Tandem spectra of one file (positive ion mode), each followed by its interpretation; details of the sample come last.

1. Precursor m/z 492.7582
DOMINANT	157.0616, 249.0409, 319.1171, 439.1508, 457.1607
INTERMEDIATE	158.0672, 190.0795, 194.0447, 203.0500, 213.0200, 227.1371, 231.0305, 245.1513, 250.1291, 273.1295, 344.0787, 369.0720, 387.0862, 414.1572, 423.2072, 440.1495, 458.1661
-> No confident match or formula. RT = 5.2 min

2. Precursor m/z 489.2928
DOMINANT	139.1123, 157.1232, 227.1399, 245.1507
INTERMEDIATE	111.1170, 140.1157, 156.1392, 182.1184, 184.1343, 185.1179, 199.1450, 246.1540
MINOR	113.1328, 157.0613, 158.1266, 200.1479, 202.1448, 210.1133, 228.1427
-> Composition C22H41N4O8+; not identified further. Class: Carboxylic acids and derivatives. RT = 5.3 min.
Peaks: 111.1170 = C8H15+; 139.1123 = C9H15O+; 156.1392 = C9H18NO+; 157.0613 = C6H9N2O3+; 157.1232 = C9H17O2+; 182.1184 = C10H16NO2+; 184.1343 = C10H18NO2+; 185.1179 = C10H17O3+; 199.1450 = C10H19N2O2+; 202.1448 = C10H20NO3+; 227.1399 = C11H19N2O3+; 245.1507 = C11H21N2O4+

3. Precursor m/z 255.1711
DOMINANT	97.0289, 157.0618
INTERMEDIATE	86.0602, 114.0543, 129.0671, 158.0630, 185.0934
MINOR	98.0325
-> C13H23N2O3+; most likely C13H22N2O3 as [M+H]+. No structure assigned. Class: Diazines. RT = 5.5 min.
Peaks: 86.0602 = C4H8NO+; 97.0289 = C5H5O2+; 114.0543 = C5H8NO2+; 129.0671 = C5H9N2O2+; 157.0618 = C6H9N2O3+; 185.0934 = C8H13N2O3+

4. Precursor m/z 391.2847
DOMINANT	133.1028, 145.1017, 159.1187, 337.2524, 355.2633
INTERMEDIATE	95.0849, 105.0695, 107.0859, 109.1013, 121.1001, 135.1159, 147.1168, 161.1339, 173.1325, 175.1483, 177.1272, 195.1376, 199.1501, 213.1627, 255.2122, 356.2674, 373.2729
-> C24H39O4+; most likely C24H38O4 as [M+H]+. No structure assigned. RT = 5.7 min.
Chance of each structure: 0.16 CC(CCC(=O)O)C1CCC2C3CC(=O)C4CC(O)CCC4(C)C3CCC12C as [M+H]+; 0.06 3beta,7beta-Dihydroxychol-5-en-24-oic Acid, CC(CCC(=O)O)C1CCC2C3C(O)C=C4CC(O)CCC4(C)C3CCC12C as [M+H]+; 0.04 Muricholic acid, CC(CCC(=O)O)C1CCC2C3C(O)C(O)C4CC(O)CCC4(C)C3CCC12C as [M+H-H2O]+; 0.04 12alpha-hydroxy-3-oxo-5beta-cholan-24-oate, CC(CCC(=O)O)C1CCC2C3CCC4CC(=O)CCC4(C)C3CC(O)C12C as [M+H]+; 0.70 something else
Peaks: 95.0849 = C7H11+; 105.0695 = C8H9+; 107.0859 = C8H11+; 109.1013 = C8H13+; 145.1017 = C11H13+; 147.1168 = C11H15+; 173.1325 = C13H17+; 175.1483 = C13H19+; 177.1272 = C12H17O+; 195.1376 = C12H19O2+; 255.2122 = C19H27+; 337.2524 = C24H33O+; 355.2633 = C24H35O2+; 373.2729 = C24H37O3+

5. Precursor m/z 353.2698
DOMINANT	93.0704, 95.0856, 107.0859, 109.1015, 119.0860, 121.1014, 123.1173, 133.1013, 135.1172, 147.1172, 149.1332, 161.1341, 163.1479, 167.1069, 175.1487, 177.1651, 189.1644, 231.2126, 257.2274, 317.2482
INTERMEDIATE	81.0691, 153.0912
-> C21H37O4+; most likely C21H36O4 as [M+H]+. No structure assigned. RT = 5.9 min.
Peaks: 81.0691 = C6H9+; 93.0704 = C7H9+; 95.0856 = C7H11+; 107.0859 = C8H11+; 109.1015 = C8H13+; 119.0860 = C9H11+; 121.1014 = C9H13+; 123.1173 = C9H15+; 133.1013 = C10H13+; 135.1172 = C10H15+; 147.1172 = C11H15+; 149.1332 = C11H17+; 153.0912 = C9H13O2+; 163.1479 = C12H19+; 167.1069 = C10H15O2+; 175.1487 = C13H19+; 177.1651 = C13H21+; 189.1644 = C14H21+; 257.2274 = C19H29+; 317.2482 = C21H33O2+

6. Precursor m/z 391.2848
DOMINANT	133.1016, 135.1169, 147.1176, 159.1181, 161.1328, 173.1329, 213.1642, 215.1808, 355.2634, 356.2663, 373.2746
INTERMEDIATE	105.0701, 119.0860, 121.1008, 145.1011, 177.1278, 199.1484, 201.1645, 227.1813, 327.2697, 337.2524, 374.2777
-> Composition C24H39O4+; not identified further. Class: Steroids and steroid derivatives. Possibly formed in the source. RT = 6.1 min.
Peaks: 105.0701 = C8H9+; 119.0860 = C9H11+; 121.1008 = C9H13+; 133.1016 = C10H13+; 135.1169 = C10H15+; 145.1011 = C11H13+; 147.1176 = C11H15+; 159.1181 = C12H15+; 161.1328 = C12H17+; 173.1329 = C13H17+; 177.1278 = C12H17O+; 199.1484 = C15H19+; 201.1645 = C15H21+; 213.1642 = C16H21+; 215.1808 = C16H23+; 327.2697 = C23H35O+; 337.2524 = C24H33O+; 355.2634 = C24H35O2+; 373.2746 = C24H37O3+

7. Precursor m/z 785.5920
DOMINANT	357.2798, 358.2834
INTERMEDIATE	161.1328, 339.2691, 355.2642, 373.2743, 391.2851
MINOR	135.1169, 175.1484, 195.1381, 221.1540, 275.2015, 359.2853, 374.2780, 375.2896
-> Composition C48H81O8+; not identified further. RT = 6.1 min.
Chance of each structure for C24H40O4 [2M+H]+: 0.30 Deoxycholic acid, CC(CCC(=O)O)C1CCC2C3CCC4CC(O)CCC4(C)C3CC(O)C12C; 0.13 ChenoDeoxyCholic acid, CC(CCC(=O)O)C1CCC2C3C(O)CC4CC(O)CCC4(C)C3CCC12C; 0.05 Hyodeoxycholic acid, CC(CCC(=O)O)C1CCC2C3CC(O)C4CC(O)CCC4(C)C3CCC12C; 0.04 CC(CCC(=O)O)C1CCC2C3CCC4CC(O)CCC4(C)C3C(O)CC12C; 0.03 1beta,3alpha-Dihydroxy-5beta-cholan-24-oic Acid, CC(CCC(=O)O)C1CCC2C3CCC4CC(O)CC(O)C4(C)C3CCC12C; 0.45 something else
Peaks: 161.1328 = C12H17+; 339.2691 = C24H35O+; 355.2642 = C24H35O2+; 357.2798 = C24H37O2+; 373.2743 = C24H37O3+; 375.2896 = C24H39O3+; 391.2851 = C24H39O4+

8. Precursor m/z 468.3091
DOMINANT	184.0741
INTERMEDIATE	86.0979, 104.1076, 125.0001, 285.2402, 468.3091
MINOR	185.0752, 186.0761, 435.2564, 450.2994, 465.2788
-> Lipid: LPC 14:0 (C22H46NO7P, [M+H]+). The spectrum gives chain length, not branching or attachment site. RT = 6.6 min.
Peaks: 104.1076 = C5H14NO+; 125.0001 = C2H6O4P+; 184.0741 = C5H15NO4P+; 450.2994 = C22H45NO6P+; 468.3091 = precursor

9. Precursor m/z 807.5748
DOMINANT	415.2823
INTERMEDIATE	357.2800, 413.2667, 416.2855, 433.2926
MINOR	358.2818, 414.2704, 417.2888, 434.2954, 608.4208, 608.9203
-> Composition C48H80NaO8+; not identified further. RT = 6.7 min.
Peaks: 357.2800 = C24H37O2+; 413.2667 = C24H38NaO4+; 415.2823 = C24H40NaO4+; 433.2926 = C24H42NaO5+

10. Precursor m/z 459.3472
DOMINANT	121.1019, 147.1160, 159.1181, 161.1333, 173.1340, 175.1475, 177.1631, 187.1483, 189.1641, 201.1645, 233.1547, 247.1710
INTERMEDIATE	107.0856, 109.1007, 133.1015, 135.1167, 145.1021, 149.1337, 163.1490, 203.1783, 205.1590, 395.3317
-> C29H47O4+; most likely C29H46O4 as [M+H]+. No structure assigned. RT = 6.7 min.
Peaks: 107.0856 = C8H11+; 109.1007 = C8H13+; 121.1019 = C9H13+; 133.1015 = C10H13+; 135.1167 = C10H15+; 145.1021 = C11H13+; 149.1337 = C11H17+; 159.1181 = C12H15+; 161.1333 = C12H17+; 163.1490 = C12H19+; 187.1483 = C14H19+; 189.1641 = C14H21+; 201.1645 = C15H21+; 205.1590 = C14H21O+; 233.1547 = C15H21O2+; 247.1710 = C16H23O2+; 395.3317 = C28H43O+

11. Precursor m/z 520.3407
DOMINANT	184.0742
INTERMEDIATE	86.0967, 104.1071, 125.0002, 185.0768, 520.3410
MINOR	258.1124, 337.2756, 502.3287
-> [M+H]+ of LPC 18:2, C26H50NO7P (rule-based lipid annotation). RT = 6.9 min.
Peaks: 86.0967 = C5H12N+; 104.1071 = C5H14NO+; 125.0002 = C2H6O4P+; 184.0742 = C5H15NO4P+; 520.3410 = precursor

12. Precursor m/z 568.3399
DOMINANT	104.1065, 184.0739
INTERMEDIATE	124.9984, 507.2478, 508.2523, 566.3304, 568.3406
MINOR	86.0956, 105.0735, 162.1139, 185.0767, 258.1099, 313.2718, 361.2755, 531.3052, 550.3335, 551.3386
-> Level 3: LPC 22:6 | C30H50NO7P | [M+H]+. RT = 6.9 min.
Peaks: 104.1065 = C5H14NO+; 184.0739 = C5H15NO4P+; 568.3406 = precursor

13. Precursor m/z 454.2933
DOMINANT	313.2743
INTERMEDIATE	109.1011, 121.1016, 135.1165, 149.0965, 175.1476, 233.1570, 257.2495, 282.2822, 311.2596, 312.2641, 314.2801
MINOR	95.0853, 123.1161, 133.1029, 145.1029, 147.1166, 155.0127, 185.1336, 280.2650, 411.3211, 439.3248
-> Level 3: LPE 16:0 | C21H44NO7P | [M+H]+. RT = 7.0 min.
Peaks: 109.1011 = C8H13+; 121.1016 = C9H13+; 135.1165 = C10H15+; 149.0965 = C10H13O+; 175.1476 = C13H19+; 185.1336 = C14H17+; 257.2495 = C16H33O2+; 280.2650 = C18H34NO+; 311.2596 = C19H35O3+; 313.2743 = C19H37O3+

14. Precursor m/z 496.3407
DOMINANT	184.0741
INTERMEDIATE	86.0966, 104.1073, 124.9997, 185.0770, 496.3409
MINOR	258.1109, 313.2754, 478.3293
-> Lipid: LPC 16:0 (C24H50NO7P, [M+H]+). RT = 7.1 min.
Peaks: 86.0966 = C5H12N+; 104.1073 = C5H14NO+; 124.9997 = C2H6O4P+; 184.0741 = C5H15NO4P+; 313.2754 = C19H37O3+; 496.3409 = precursor

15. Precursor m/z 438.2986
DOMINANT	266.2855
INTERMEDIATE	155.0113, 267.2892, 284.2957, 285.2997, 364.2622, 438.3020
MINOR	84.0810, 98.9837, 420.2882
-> LPE O-16:1, C21H44NO6P, [M+H]+ (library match). RT = 7.2 min.
Peaks: 84.0810 = C5H10N+; 98.9837 = H4O4P+; 155.0113 = C3H8O5P+; 266.2855 = C18H36N+; 284.2957 = C18H38NO+; 364.2622 = C18H39NO4P+; 420.2882 = C21H43NO5P+; 438.3020 = precursor

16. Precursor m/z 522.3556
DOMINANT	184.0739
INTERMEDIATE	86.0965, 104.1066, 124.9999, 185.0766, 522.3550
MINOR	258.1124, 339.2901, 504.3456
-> Fragments are those of a lysophosphatidylcholine. Mass fits LPC 18:1, C26H52NO7P, as [M+H]+. RT = 7.3 min.
Peaks: 86.0965 = C5H12N+; 104.1066 = C5H14NO+; 124.9999 = C2H6O4P+; 184.0739 = C5H15NO4P+; 522.3550 = precursor

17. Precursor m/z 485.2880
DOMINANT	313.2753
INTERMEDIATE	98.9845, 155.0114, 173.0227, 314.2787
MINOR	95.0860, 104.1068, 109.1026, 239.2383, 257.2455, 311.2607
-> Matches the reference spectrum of LPG 16:0: C22H45O9P, ion [M+H]+. RT = 7.4 min.
Peaks: 155.0114 = C3H8O5P+; 239.2383 = C16H31O+; 313.2753 = C19H37O3+

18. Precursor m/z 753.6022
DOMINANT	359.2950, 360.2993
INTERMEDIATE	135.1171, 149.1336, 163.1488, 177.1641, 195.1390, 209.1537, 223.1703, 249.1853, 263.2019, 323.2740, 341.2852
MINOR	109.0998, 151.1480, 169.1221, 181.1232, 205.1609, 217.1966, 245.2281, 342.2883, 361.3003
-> Composition C48H81O6+; not identified further. RT = 7.5 min.
Peaks: 135.1171 = C10H15+; 149.1336 = C11H17+; 163.1488 = C12H19+; 177.1641 = C13H21+; 181.1232 = C11H17O2+; 195.1390 = C12H19O2+; 209.1537 = C13H21O2+; 223.1703 = C14H23O2+; 249.1853 = C16H25O2+; 263.2019 = C17H27O2+; 323.2740 = C24H35+; 341.2852 = C24H37O+; 359.2950 = C24H39O2+

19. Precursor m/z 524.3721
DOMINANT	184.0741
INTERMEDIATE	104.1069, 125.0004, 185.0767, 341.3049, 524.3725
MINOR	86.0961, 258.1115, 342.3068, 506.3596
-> Lipid: LPC 18:0 (C26H54NO7P, [M+H]+). RT = 7.7 min.
Peaks: 104.1069 = C5H14NO+; 125.0004 = C2H6O4P+; 184.0741 = C5H15NO4P+; 341.3049 = C21H41O3+; 506.3596 = C26H53NO6P+; 524.3725 = precursor

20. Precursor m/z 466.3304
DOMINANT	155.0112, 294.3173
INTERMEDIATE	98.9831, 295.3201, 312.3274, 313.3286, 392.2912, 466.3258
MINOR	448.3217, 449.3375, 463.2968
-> C23H49NO6P+; most likely C23H48NO6P as [M+H]+. No structure assigned. RT = 7.8 min.
Chance of each structure for C23H48NO6P [M+H]+: 0.09 CCCCCCCCC=CCCCCCCCCNCCOP(=O)(O)OCC(O)CO (in silico); 0.91 something else
Peaks: 155.0112 = C3H8O5P+; 294.3173 = C20H40N+; 312.3274 = C20H42NO+; 448.3217 = C23H47NO5P+; 466.3258 = precursor

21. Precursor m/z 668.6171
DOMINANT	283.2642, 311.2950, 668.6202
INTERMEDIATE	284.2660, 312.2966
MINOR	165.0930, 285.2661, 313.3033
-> Ion formula probably C41H82NO5+. RT = 7.9 min.
Peaks: 283.2642 = C18H35O2+; 311.2950 = C20H39O2+; 668.6202 = precursor

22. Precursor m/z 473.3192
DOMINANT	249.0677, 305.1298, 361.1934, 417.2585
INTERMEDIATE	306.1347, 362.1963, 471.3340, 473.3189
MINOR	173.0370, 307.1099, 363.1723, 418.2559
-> C29H46O3P+; most likely C29H45O3P as [M+H]+. No structure assigned. RT = 9.7 min.
Chance of each structure for C29H45O3P [M+H]+: 0.25 CC(C)(C)c1ccc(OP(C)(=O)Oc2ccc(C(C)(C)C)cc2C(C)(C)C)c(C(C)(C)C)c1; 0.14 bis(2,4-ditert-butylphenyl) methyl phosphite, COP(Oc1ccc(C(C)(C)C)cc1C(C)(C)C)Oc1ccc(C(C)(C)C)cc1C(C)(C)C; 0.11 Cc1cc(C(C)(C)C)c(OP(O)Oc2ccc(C(C)(C)C)cc2C(C)(C)C)c(C(C)(C)C)c1; 0.50 something else
Peaks: 249.0677 = C13H14O3P+; 305.1298 = C17H22O3P+; 361.1934 = C21H30O3P+; 473.3189 = precursor

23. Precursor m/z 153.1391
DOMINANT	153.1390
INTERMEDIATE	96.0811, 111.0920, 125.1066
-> Composition C9H17N2+; not identified further. RT = 10.9 min.
Peaks: 96.0811 = C6H10N+; 111.0920 = C6H11N2+; 125.1066 = C7H13N2+; 153.1390 = precursor

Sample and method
Species: Rattus norvegicus
Acquired on: impact
Study design: Untargeted LC-MS/MS metabolomics of rat cecal contents arranged in a 96-deep-well plate, with blank wells interleaved between samples.
Sample: method: C18 reversed-phase UHPLC, positive mode, Bruker maXis Impact; material: cecal content
